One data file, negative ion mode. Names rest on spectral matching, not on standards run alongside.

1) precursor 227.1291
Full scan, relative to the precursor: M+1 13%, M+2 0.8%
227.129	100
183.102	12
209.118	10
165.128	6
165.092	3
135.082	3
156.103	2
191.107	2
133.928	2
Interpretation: Likely formula C12H20O4 ([M-H]-, ion C12H19O4-). Confidence 0.97. Eluted at 6.2 min. Collision energy 30.
Peak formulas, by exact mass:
135.082 C9H11O- loss of C3H8O3
165.092 C10H13O2- loss of C2H6O2
165.128 C11H17O- loss of CH2O3
183.102 C10H15O3- loss of C2H4O
191.107 C12H15O2- loss of 2 H2O
209.118 C12H17O3- loss of H2O
227.129 C12H19O4- (precursor)

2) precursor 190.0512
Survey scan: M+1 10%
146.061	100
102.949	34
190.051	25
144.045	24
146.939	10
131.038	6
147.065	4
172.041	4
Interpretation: The ion is C10H8NO3-. Likely class: Indoles and derivatives. Confidence 1.00. Eluted at 6.2 min. Collision energy 30.
Peak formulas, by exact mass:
144.045 C9H6NO- loss of CH2O2
146.061 C9H8NO- loss of CO2
172.041 C10H6NO2- loss of H2O
190.051 C10H8NO3- (precursor)

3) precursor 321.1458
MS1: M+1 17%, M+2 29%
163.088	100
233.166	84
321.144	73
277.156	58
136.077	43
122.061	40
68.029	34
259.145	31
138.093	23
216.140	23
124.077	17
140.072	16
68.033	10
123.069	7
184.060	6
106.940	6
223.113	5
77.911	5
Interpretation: Likely formula C16H22N2O5 ([M-H]-, ion C16H21N2O5-). Confidence 0.96. Eluted at 6.3 min. Collision energy 30.
Peak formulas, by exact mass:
122.061 C7H8NO-
124.077 C7H10NO-
136.077 C8H10NO-
138.093 C8H12NO-
140.072 C7H10NO2-
163.088 C9H11N2O-
216.140 C14H18NO-
233.166 C14H21N2O- loss of C2O4
259.145 C15H19N2O2- loss of CH2O3
277.156 C15H21N2O3- loss of CO2
321.144 C16H21N2O5- (precursor)

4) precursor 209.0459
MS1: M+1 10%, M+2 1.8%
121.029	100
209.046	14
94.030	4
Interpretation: Likely formula C10H10O5 ([M-H]-, ion C10H9O5-). Likely class: Benzene and substituted derivatives. Confidence 0.97. Eluted at 6.5 min. Collision energy 30.
Ranked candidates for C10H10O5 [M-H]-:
4-[(2-hydroxyethoxy)carbonyl]benzoic acid, O=C(O)c1ccc(C(=O)OCCO)cc1: 48%
none of these: 52%
Peak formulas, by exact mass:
121.029 C7H5O2- loss of C3H4O3
209.046 C10H9O5- (precursor)

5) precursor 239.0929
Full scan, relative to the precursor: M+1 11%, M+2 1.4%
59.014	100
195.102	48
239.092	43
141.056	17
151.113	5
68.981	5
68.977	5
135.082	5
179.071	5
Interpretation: Likely formula C12H16O5 ([M-H]-, ion C12H15O5-). Confidence 0.99. Eluted at 6.5 min. Collision energy 30.
Ranked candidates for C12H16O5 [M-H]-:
O=C(O)CC=CCC1C(=O)CCC1CC(=O)O (in silico): 12%
2-carboxyethyl-5-furanpentanoic acid, O=C(O)CCCCc1ccc(CCC(=O)O)o1: 7%
O=C(O)CC1CCC2OC3CC2(CCC3=O)O1: 7%
O=C(O)CC1CCC2OC3CC2(CC2OC23)O1: 5%
3-methyl-5-carboxypropyl-2-furanpropanoic acid, Cc1cc(CCCC(=O)O)oc1CCC(=O)O: 3%
none of these: 66%
Peak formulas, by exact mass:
59.014 C2H3O2-
135.082 C9H11O-
141.056 C7H9O3- loss of C5H6O2
151.113 C10H15O- loss of C2O4
179.071 C10H11O3- loss of C2H4O2
195.102 C11H15O3- loss of CO2
239.092 C12H15O5- (precursor)

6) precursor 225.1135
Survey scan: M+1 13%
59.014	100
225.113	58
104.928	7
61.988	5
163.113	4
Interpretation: Likely formula C12H18O4 ([M-H]-, ion C12H17O4-). Confidence 0.98. Eluted at 6.6 min. Collision energy 30.
Ranked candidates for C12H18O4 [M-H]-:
12-hydroxyjasmonic acid, O=C(O)CC1CCC(=O)C1CC=CCCO: 42%
4'-hydroxyjasmonic acid, CC(O)C=CCC1C(=O)CCC1CC(=O)O: 6%
none of these: 52%
Peak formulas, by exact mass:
59.014 C2H3O2-
163.113 C11H15O- loss of CH2O3
225.113 C12H17O4- (precursor)

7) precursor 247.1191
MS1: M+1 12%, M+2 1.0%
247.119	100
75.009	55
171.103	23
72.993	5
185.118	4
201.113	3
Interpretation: The ion is C11H19O6-. Likely class: Hydroxy acids and derivatives. Confidence 1.00. Eluted at 6.6 min. Collision energy 30.
Peak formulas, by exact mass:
72.993 C2HO3-
75.009 C2H3O3-
171.103 C9H15O3- loss of C2H4O3
185.118 C10H17O3- loss of CH2O3
201.113 C10H17O4- loss of CH2O2
247.119 C11H19O6- (precursor)

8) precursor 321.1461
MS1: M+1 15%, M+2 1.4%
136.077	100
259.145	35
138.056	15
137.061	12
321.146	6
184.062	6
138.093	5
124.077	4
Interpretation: Likely formula C16H22N2O5 ([M-H]-, ion C16H21N2O5-). Confidence 0.86. Eluted at 6.8 min. Collision energy 30.
Peak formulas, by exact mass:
124.077 C7H10NO-
136.077 C8H10NO-
137.061 C8H9O2-
138.056 C7H8NO2-
138.093 C8H12NO-
184.062 C8H10NO4-
259.145 C15H19N2O2- loss of CH2O3
321.146 C16H21N2O5- (precursor)

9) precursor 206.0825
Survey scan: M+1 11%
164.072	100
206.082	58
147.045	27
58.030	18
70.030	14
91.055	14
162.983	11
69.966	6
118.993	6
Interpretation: Neutral formula C11H13NO3 ([M-H]-); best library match N-acetylphenylalanine, SMILES CC(=O)NC(Cc1ccccc1)C(=O)O. Class: Organic acids and derivatives / Carboxylic acids and derivatives. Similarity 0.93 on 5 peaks. Eluted at 6.8 min. Collision energy 30.
Peak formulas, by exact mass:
58.030 C2H4NO-
70.030 C3H4NO-
91.055 C7H7- (*Cc1ccccc1)
147.045 C9H7O2- (*C(Cc1ccccc1)C(=O)O)
164.072 C9H10NO2- loss of C2H2O
206.082 C11H12NO3- (precursor)

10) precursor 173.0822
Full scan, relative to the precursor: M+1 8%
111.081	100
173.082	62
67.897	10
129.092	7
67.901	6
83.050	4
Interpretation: The ion is C8H13O4-. Likely class: Fatty Acyls. Confidence 1.00. Eluted at 6.8 min. Collision energy 30.
Peak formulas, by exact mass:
83.050 C5H7O- loss of C3H6O3
111.081 C7H11O- loss of CH2O3
129.092 C7H13O2- loss of CO2
173.082 C8H13O4- (precursor)

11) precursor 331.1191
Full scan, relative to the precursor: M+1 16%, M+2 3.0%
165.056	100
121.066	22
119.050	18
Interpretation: The ion is C18H19O6-. Confidence 1.00. Eluted at 6.9 min. Collision energy 30.
Peak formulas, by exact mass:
119.050 C8H7O-
121.066 C8H9O-
165.056 C9H9O3-

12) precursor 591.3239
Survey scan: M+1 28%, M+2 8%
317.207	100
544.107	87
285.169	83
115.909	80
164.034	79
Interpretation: Not annotated. Eluted at 7.0 min. Collision energy 30.

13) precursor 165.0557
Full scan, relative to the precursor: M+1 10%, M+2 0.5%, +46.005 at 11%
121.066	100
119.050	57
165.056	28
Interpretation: The ion is C9H9O3-. Confidence 1.00. Eluted at 7.0 min. Collision energy 30.
Peak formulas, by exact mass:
119.050 C8H7O- loss of CH2O2
121.066 C8H9O- loss of CO2
165.056 C9H9O3- (precursor)

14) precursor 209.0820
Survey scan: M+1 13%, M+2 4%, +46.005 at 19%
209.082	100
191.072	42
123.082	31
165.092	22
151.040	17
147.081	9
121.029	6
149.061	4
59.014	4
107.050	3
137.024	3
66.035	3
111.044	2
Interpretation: The ion is C11H13O4-. Confidence 1.00. Eluted at 7.1 min. Collision energy 30.
Peak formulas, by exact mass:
59.014 C2H3O2-
107.050 C7H7O-
121.029 C7H5O2- loss of C4H8O2
123.082 C8H11O- loss of C3H2O3
137.024 C7H5O3- loss of C4H8O
147.081 C10H11O- loss of CH2O3
149.061 C9H9O2- loss of C2H4O2
151.040 C8H7O3- loss of C3H6O
165.092 C10H13O2- loss of CO2
191.072 C11H11O3- loss of H2O
209.082 C11H13O4- (precursor)

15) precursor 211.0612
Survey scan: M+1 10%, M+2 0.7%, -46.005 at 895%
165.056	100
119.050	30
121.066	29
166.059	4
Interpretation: The ion is C10H11O5-. Likely class: Phenylpropanoic acids. Confidence 1.00. Eluted at 7.1 min. Collision energy 30.
Peak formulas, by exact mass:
119.050 C8H7O- loss of C2H4O4
121.066 C8H9O- loss of C2H2O4
165.056 C9H9O3- loss of CH2O2

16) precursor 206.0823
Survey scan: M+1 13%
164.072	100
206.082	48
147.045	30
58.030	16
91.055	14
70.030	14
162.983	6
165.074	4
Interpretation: [M-H]- of N-acetylphenylalanine (C11H13NO3); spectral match. CC(=O)NC(Cc1ccccc1)C(=O)O Isomers are not excluded. Belongs to Carboxylic acids and derivatives. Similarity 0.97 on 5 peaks. Eluted at 7.1 min. Collision energy 30.
Peak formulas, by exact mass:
58.030 C2H4NO-
70.030 C3H4NO-
91.055 C7H7- (*Cc1ccccc1)
147.045 C9H7O2- (*C(Cc1ccccc1)C(=O)O)
164.072 C9H10NO2- loss of C2H2O
206.082 C11H12NO3- (precursor)

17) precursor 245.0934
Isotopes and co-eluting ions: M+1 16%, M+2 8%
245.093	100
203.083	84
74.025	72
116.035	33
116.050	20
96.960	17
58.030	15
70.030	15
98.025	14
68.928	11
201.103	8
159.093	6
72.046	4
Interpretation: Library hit: N-Acetyltryptophan; C13H14N2O3; [M-H]-; CC(=O)NC(Cc1c[nH]c2ccccc12)C(=O)O. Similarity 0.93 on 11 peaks. Eluted at 7.1 min. Collision energy 30.
Peak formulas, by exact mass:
58.030 C2H4NO-
70.030 C3H4NO-
72.046 C3H6NO-
74.025 C2H4NO2- glycinate
98.025 C4H4NO2-
116.035 C4H6NO3- (*C(NC(C)=O)C(=O)O)
116.050 C8H6N- (*c1c[nH]c2ccccc12)
159.093 C10H11N2- loss of C3H2O3
201.103 C12H13N2O- loss of CO2
203.083 C11H11N2O2- loss of C2H2O
245.093 C13H13N2O3- (precursor)

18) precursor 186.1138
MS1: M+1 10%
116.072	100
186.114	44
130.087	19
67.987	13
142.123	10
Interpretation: Likely formula C9H17NO3 ([M-H]-, ion C9H16NO3-). Likely class: Carboxylic acids and derivatives. Confidence 0.99. Eluted at 7.2 min. Collision energy 30.
Peak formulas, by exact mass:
116.072 C5H10NO2- loss of C4H6O
130.087 C6H12NO2- loss of C3H4O
142.123 C8H16NO- loss of CO2
186.114 C9H16NO3- (precursor)

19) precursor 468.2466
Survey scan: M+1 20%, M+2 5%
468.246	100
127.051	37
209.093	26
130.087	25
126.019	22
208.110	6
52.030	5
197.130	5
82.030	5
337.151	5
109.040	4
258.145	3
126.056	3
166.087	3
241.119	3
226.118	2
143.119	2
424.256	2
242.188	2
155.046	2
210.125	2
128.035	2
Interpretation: Likely formula C21H35N5O7 ([M-H]-, ion C21H34N5O7-). Likely class: Polypeptides. Confidence 0.99. Eluted at 7.3 min. Collision energy 30.
Peak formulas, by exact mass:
82.030 C4H4NO-
109.040 C5H5N2O-
126.019 C5H4NO3-
126.056 C6H8NO2-
127.051 C5H7N2O2-
128.035 C5H6NO3-
130.087 C6H12NO2-
143.119 C7H15N2O-
155.046 C6H7N2O3-
166.087 C9H12NO2-
197.130 C10H17N2O2-
208.110 C10H14N3O2-
209.093 C10H13N2O3-
210.125 C10H16N3O2-
241.119 C11H17N2O4-
242.188 C12H24N3O2-
258.145 C11H20N3O4-
337.151 C15H21N4O5-
424.256 C20H34N5O5- loss of CO2
468.246 C21H34N5O7- (precursor)

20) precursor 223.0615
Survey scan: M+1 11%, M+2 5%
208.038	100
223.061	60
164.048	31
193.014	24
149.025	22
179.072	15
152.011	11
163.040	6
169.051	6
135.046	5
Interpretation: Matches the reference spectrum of Sinapic acid. Formula C11H12O5, ion [M-H]-, structure COc1cc(C=CC(=O)O)cc(OC)c1O. Class: Cinnamic acids and derivatives. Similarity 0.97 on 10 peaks. Eluted at 7.3 min. Collision energy 30.
Peak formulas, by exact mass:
135.046 C8H7O2- loss of C3H4O3
149.025 C8H5O3- loss of C3H6O2
152.011 C7H4O4-•
163.040 C9H7O3- coumarate
164.048 C9H8O3-•
169.051 C8H9O4- loss of C3H2O
179.072 C10H11O3- loss of CO2
193.014 C9H5O5- loss of C2H6
208.038 C10H8O5-•
223.061 C11H11O5- (precursor)

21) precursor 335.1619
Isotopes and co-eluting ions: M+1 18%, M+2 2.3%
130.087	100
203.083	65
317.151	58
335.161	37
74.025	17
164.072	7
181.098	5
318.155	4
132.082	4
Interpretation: Likely formula C17H24N2O5 ([M-H]-, ion C17H23N2O5-). Likely class: Carboxylic acids and derivatives. Confidence 0.91. Eluted at 7.3 min. Collision energy 30.
Ranked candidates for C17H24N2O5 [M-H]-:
CC(C)CC(NC(=O)C(Cc1ccccc1)NCC(=O)O)C(=O)O: 24%
none of these: 76%
Peak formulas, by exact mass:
74.025 C2H4NO2-
130.087 C6H12NO2-
132.082 C9H10N-
164.072 C9H10NO2-
181.098 C9H13N2O2-
203.083 C11H11N2O2-
317.151 C17H21N2O4- loss of H2O
335.161 C17H23N2O5- (precursor)

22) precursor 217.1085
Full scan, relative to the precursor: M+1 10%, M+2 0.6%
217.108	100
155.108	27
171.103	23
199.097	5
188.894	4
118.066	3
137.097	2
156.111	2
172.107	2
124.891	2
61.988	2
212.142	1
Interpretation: The ion is C10H17O5-. Confidence 1.00. Eluted at 7.3 min. Collision energy 30.
Peak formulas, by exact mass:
137.097 C9H13O- loss of CH4O4
155.108 C9H15O2- loss of CH2O3
171.103 C9H15O3- loss of CH2O2
199.097 C10H15O4- loss of H2O
217.108 C10H17O5- (precursor)

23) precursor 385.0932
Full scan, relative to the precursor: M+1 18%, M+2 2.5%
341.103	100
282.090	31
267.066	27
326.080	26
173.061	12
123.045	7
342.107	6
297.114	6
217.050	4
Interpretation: Likely formula C20H18O8 ([M-H]-, ion C20H17O8-). Confidence 0.99. Eluted at 7.4 min. Collision energy 30.
Ranked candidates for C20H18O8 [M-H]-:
COc1cc(C2c3cc(O)c(OC)cc3C=C(C(=O)O)C2C(=O)O)ccc1O: 8%
COc1cc(C=C(C(=O)O)c2c(C=CC(=O)O)ccc(OC)c2O)ccc1O: 3%
COc1cc(C=C(C(=O)O)C(=Cc2ccc(O)c(OC)c2)C(=O)O)ccc1O: 3%
none of these: 86%
Peak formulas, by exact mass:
123.045 C7H7O2-
173.061 C11H9O2-
217.050 C12H9O4-
267.066 C16H11O4-
282.090 C17H14O4-•
297.114 C18H17O4- loss of C2O4
326.080 C18H14O6-•
341.103 C19H17O6- loss of CO2

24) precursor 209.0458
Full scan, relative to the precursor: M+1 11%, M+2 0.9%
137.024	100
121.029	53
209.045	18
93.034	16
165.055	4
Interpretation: Likely formula C10H10O5 ([M-H]-, ion C10H9O5-). Likely class: Benzene and substituted derivatives. Confidence 0.94. Eluted at 7.6 min. Collision energy 30.
Ranked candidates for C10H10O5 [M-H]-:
4-[(2-hydroxyethoxy)carbonyl]benzoic acid, O=C(O)c1ccc(C(=O)OCCO)cc1: 23%
2-ethylperoxycarbonylbenzoic acid, CCOOC(=O)c1ccccc1C(=O)O: 9%
2-hydroxypropanoyl benzenecarboperoxoate, CC(O)C(=O)OOC(=O)c1ccccc1: 5%
O=C1OCCOC(O)(O)c2ccc1cc2: 5%
4-ethylperoxycarbonylbenzoic acid, CCOOC(=O)c1ccc(C(=O)O)cc1: 4%
none of these: 54%
Peak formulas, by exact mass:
93.034 C6H5O-
121.029 C7H5O2- loss of C3H4O3
137.024 C7H5O3- loss of C3H4O2
165.055 C9H9O3- loss of CO2
209.045 C10H9O5- (precursor)

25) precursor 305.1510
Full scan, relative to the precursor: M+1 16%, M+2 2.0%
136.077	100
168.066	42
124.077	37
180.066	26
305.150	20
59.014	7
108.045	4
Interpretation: The ion is C16H21N2O4-. Confidence 0.91. Eluted at 7.6 min. Collision energy 30.
Peak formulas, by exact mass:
59.014 C2H3O2-
108.045 C6H6NO-
124.077 C7H10NO-
136.077 C8H10NO-
168.066 C8H10NO3-
180.066 C9H10NO3-
305.150 C16H21N2O4- (precursor)

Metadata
Acquired on: Thermo Scientific Q Exactive Plus
Accession: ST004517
